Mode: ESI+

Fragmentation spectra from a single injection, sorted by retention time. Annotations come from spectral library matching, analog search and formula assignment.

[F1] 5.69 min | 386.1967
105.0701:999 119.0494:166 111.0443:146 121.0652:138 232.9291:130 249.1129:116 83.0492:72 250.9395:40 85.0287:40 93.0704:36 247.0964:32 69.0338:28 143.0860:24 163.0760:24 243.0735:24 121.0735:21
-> Ion formula C22H28NO5+; adduct and structure open.
Peak formulas, by exact mass: m/z 83.0492 C5H7O+; m/z 85.0287 C4H5O2+; m/z 105.0701 C8H9+; m/z 111.0443 C6H7O2+; m/z 119.0494 C8H7O+; m/z 121.0652 C8H9O+; m/z 249.1129 C14H17O4+ (loss of C8H11NO)

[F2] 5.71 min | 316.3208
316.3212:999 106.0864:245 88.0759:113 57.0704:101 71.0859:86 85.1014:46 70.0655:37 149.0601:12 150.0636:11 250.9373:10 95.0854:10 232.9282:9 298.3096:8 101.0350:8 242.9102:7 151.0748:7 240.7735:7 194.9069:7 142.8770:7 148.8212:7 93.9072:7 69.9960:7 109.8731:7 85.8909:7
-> Ion formula C19H42NO2+; adduct and structure open.
Peak formulas, by exact mass: m/z 57.0704 C4H9+; m/z 71.0859 C5H11+; m/z 85.1014 C6H13+; m/z 95.0854 C7H11+; m/z 316.3212 C19H42NO2+ (precursor)

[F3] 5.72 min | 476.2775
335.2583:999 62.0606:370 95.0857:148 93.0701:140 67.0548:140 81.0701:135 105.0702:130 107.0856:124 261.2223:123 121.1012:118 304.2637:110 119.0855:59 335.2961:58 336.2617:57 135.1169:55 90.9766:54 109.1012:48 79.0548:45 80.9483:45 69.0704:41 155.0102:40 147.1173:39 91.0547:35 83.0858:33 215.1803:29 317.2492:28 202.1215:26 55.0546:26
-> LPE 18:3, C23H42NO7P, [M+H]+; lysophosphatidylethanolamine by its class-specific fragments.
Peak formulas, by exact mass: m/z 62.0606 C2H8NO+; m/z 67.0548 C5H7+; m/z 69.0704 C5H9+; m/z 79.0548 C6H7+; m/z 81.0701 C6H9+; m/z 93.0701 C7H9+; m/z 95.0857 C7H11+; m/z 105.0702 C8H9+; m/z 107.0856 C8H11+; m/z 109.1012 C8H13+; m/z 119.0855 C9H11+; m/z 121.1012 C9H13+; m/z 135.1169 C10H15+; m/z 261.2223 C18H29O+; m/z 304.2637 C20H34NO+ (loss of C3H9O6P); m/z 335.2583 C21H35O3+ (loss of C2H8NO4P); m/z 335.2961 C22H39O2+ (loss of CH4NO5P)

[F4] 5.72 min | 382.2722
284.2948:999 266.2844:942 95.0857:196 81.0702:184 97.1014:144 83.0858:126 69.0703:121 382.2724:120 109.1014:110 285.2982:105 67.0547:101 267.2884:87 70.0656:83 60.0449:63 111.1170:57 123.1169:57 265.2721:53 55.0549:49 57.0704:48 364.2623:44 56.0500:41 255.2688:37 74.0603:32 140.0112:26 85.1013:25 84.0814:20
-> Tentative: SPBP 18:0;O2 (C18H40NO5P, [M+H]+).
Peak formulas, by exact mass: m/z 60.0449 C2H6NO+; m/z 81.0702 C6H9+; m/z 95.0857 C7H11+; m/z 111.1170 C8H15+; m/z 255.2688 C17H35O+ (loss of CH6NO4P); m/z 284.2948 C18H38NO+ (loss of H3PO4); m/z 364.2623 C18H39NO4P+ (loss of H2O); m/z 382.2724 C18H41NO5P+ (precursor)

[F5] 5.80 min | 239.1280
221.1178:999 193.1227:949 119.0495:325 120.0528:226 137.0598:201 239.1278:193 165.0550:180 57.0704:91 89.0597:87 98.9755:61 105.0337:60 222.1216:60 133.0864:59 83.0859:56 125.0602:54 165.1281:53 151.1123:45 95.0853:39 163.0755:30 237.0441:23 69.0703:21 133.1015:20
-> Ion C13H19O4+, likely [M+H]+ of C13H18O4; structure open.
Peak formulas, by exact mass: m/z 57.0704 C4H9+ (loss of C9H10O4); m/z 83.0859 C6H11+ (loss of C7H8O4); m/z 89.0597 C4H9O2+ (loss of C9H10O2); m/z 105.0337 C7H5O+ (loss of C6H14O3); m/z 119.0495 C8H7O+ (loss of C5H12O3); m/z 125.0602 C7H9O2+ (loss of C6H10O2); m/z 133.0864 C6H13O3+ (loss of C7H6O); m/z 137.0598 C8H9O2+ (loss of C5H10O2); m/z 151.1123 C10H15O+ (loss of C3H4O3); m/z 165.0550 C9H9O3+ (loss of C4H10O); m/z 165.1281 C11H17O+ (loss of C2H2O3); m/z 193.1227 C12H17O2+ (loss of CH2O2); m/z 221.1178 C13H17O3+ (loss of H2O); m/z 239.1278 C13H19O4+ (precursor)

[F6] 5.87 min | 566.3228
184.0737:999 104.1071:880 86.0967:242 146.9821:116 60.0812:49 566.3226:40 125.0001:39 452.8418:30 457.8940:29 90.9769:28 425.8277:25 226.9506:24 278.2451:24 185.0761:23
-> Ion formula C28H50NNaO7P+; adduct and structure open.
Peak formulas, by exact mass: m/z 60.0812 C3H10N+; m/z 86.0967 C5H12N+; m/z 104.1071 C5H14NO+; m/z 146.9821 C2H5NaO4P+; m/z 566.3226 C28H50NNaO7P+ (precursor)

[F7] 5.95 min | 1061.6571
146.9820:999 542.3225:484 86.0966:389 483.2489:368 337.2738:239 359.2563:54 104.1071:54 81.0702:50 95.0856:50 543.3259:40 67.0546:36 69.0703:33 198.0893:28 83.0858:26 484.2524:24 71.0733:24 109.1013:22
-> Ion formula C52H100N2NaO14P2+; adduct and structure open. Likely class: Glycerophospholipids.
Peak formulas, by exact mass: m/z 81.0702 C6H9+; m/z 86.0966 C5H12N+; m/z 95.0856 C7H11+; m/z 104.1071 C5H14NO+; m/z 146.9820 C2H5NaO4P+; m/z 359.2563 C21H36NaO3+

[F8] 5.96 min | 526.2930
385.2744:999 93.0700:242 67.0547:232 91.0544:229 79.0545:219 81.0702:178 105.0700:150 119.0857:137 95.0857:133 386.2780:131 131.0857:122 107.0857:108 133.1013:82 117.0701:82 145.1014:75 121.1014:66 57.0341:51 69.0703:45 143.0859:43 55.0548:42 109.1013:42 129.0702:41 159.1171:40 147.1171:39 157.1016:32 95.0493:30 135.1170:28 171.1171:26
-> Level 3: LPE 22:6 | C27H44NO7P | [M+H]+.
Peak formulas, by exact mass: m/z 55.0548 C4H7+; m/z 57.0341 C3H5O+; m/z 67.0547 C5H7+; m/z 69.0703 C5H9+; m/z 79.0545 C6H7+; m/z 81.0702 C6H9+; m/z 91.0544 C7H7+; m/z 93.0700 C7H9+; m/z 95.0857 C7H11+; m/z 105.0700 C8H9+; m/z 107.0857 C8H11+; m/z 109.1013 C8H13+; m/z 117.0701 C9H9+; m/z 119.0857 C9H11+; m/z 121.1014 C9H13+; m/z 129.0702 C10H9+; m/z 131.0857 C10H11+; m/z 133.1013 C10H13+; m/z 143.0859 C11H11+; m/z 145.1014 C11H13+; m/z 159.1171 C12H15+; m/z 385.2744 C25H37O3+ (loss of C2H8NO4P)
